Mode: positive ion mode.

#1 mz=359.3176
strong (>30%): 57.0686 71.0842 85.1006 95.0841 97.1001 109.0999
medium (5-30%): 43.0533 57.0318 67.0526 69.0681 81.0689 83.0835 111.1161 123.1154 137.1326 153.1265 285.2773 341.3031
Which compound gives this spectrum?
C21H42O4, seen as [M+H]+: MG 18:0. Class: monoacylglycerol. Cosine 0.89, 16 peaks. RT = 9.0 min.
Annotated peaks: 341.3031 = C21H41O3+ loss of H2O; 137.1326 = C10H17+; 123.1154 = C9H15+; 111.1161 = C8H15+; 109.0999 = C8H13+; 97.1001 = C7H13+; 95.0841 = C7H11+; 85.1006 = C6H13+; 81.0689 = C6H9+; 71.0842 = C5H11+; 57.0686 = C4H9+

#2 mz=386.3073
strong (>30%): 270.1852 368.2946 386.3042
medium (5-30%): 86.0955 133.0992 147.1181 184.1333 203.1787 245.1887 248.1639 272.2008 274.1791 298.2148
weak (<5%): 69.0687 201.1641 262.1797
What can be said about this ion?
Likely formula C25H39NO2 ([M+H]+, ion C25H40NO2+). RT = 9.0 min.
Annotated peaks: 386.3042 = C25H40NO2+ precursor; 368.2946 = C25H38NO+ loss of H2O; 298.2148 = C20H28NO+ loss of C5H12O; 274.1791 = C17H24NO2+; 272.2008 = C18H26NO+; 270.1852 = C18H24NO+; 262.1797 = C16H24NO2+; 248.1639 = C15H22NO2+; 245.1887 = C17H25O+; 203.1787 = C15H23+; 86.0955 = C5H12N+; 69.0687 = C5H9+

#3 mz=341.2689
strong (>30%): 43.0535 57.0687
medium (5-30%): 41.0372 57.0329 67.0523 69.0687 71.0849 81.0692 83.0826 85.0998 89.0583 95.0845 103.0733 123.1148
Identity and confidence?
The ion is C20H37O4+. RT = 9.1 min.
Annotated peaks: 95.0845 = C7H11+; 85.0998 = C6H13+; 81.0692 = C6H9+; 71.0849 = C5H11+; 69.0687 = C5H9+; 57.0687 = C4H9+; 57.0329 = C3H5O+; 43.0535 = C3H7+

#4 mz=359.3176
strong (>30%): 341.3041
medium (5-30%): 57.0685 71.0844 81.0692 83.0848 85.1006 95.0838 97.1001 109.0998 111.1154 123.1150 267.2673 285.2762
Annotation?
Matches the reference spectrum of MG 18:0: C21H42O4, ion [M+H]+. (monoacylglycerol). RT = 9.1 min.
Annotated peaks: 341.3041 = C21H41O3+ loss of H2O; 285.2762 = C18H37O2+ loss of C3H6O2; 267.2673 = C18H35O+ loss of C3H8O3; 123.1150 = C9H15+; 111.1154 = C8H15+; 109.0998 = C8H13+; 97.1001 = C7H13+; 85.1006 = C6H13+; 83.0848 = C6H11+; 81.0692 = C6H9+; 71.0844 = C5H11+; 57.0685 = C4H9+

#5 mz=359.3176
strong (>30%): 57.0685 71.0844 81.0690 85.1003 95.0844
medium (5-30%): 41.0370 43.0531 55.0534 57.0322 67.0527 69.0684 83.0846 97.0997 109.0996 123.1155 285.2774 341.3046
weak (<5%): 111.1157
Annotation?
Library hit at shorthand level: MG 18:0 | C21H42O4 | [M+H]+. Compound class: monoacylglycerol. RT = 9.1 min.
Annotated peaks: 341.3046 = C21H41O3+ loss of H2O; 285.2774 = C18H37O2+ loss of C3H6O2; 123.1155 = C9H15+; 111.1157 = C8H15+; 109.0996 = C8H13+; 97.0997 = C7H13+; 95.0844 = C7H11+; 85.1003 = C6H13+; 83.0846 = C6H11+; 81.0690 = C6H9+; 71.0844 = C5H11+; 69.0684 = C5H9+; 67.0527 = C5H7+; 57.0685 = C4H9+; 57.0322 = C3H5O+; 55.0534 = C4H7+

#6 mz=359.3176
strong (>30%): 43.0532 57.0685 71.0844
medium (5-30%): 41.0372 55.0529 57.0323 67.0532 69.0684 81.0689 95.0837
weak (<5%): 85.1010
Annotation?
Likely formula C21H42O4 ([M+H]+, ion C21H43O4+). Likely class: Glycerolipids. RT = 9.1 min.
Annotated peaks: 85.1010 = C6H13+; 81.0689 = C6H9+; 71.0844 = C5H11+; 69.0684 = C5H9+; 67.0532 = C5H7+; 57.0685 = C4H9+; 57.0323 = C3H5O+; 55.0529 = C4H7+; 43.0532 = C3H7+

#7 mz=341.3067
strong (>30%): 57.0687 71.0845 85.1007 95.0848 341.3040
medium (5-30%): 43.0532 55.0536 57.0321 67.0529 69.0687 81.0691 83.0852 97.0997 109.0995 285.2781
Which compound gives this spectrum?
The ion is C21H41O3+. Likely class: Glycerolipids. RT = 9.1 min.
Annotated peaks: 341.3040 = C21H41O3+ precursor; 285.2781 = C18H37O2+ loss of C3H4O; 109.0995 = C8H13+; 97.0997 = C7H13+; 95.0848 = C7H11+; 85.1007 = C6H13+; 83.0852 = C6H11+; 81.0691 = C6H9+; 71.0845 = C5H11+; 69.0687 = C5H9+; 67.0529 = C5H7+; 57.0687 = C4H9+; 57.0321 = C3H5O+; 55.0536 = C4H7+; 43.0532 = C3H7+

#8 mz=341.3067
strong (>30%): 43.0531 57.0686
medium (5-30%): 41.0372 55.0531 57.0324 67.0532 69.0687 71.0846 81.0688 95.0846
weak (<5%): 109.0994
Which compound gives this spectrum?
The ion is C21H41O3+. RT = 9.1 min.
Annotated peaks: 109.0994 = C8H13+; 95.0846 = C7H11+; 81.0688 = C6H9+; 71.0846 = C5H11+; 69.0687 = C5H9+; 67.0532 = C5H7+; 57.0686 = C4H9+; 57.0324 = C3H5O+; 55.0531 = C4H7+; 43.0531 = C3H7+; 41.0372 = C3H5+

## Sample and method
Organism: Aspergillus parvulus
Acquired on: 6545 Q-TOF LC/MS
Strain: IBT 22039
Setting: agar plate screening
Medium: malt extract autolysate agar (Oxoid)
Study: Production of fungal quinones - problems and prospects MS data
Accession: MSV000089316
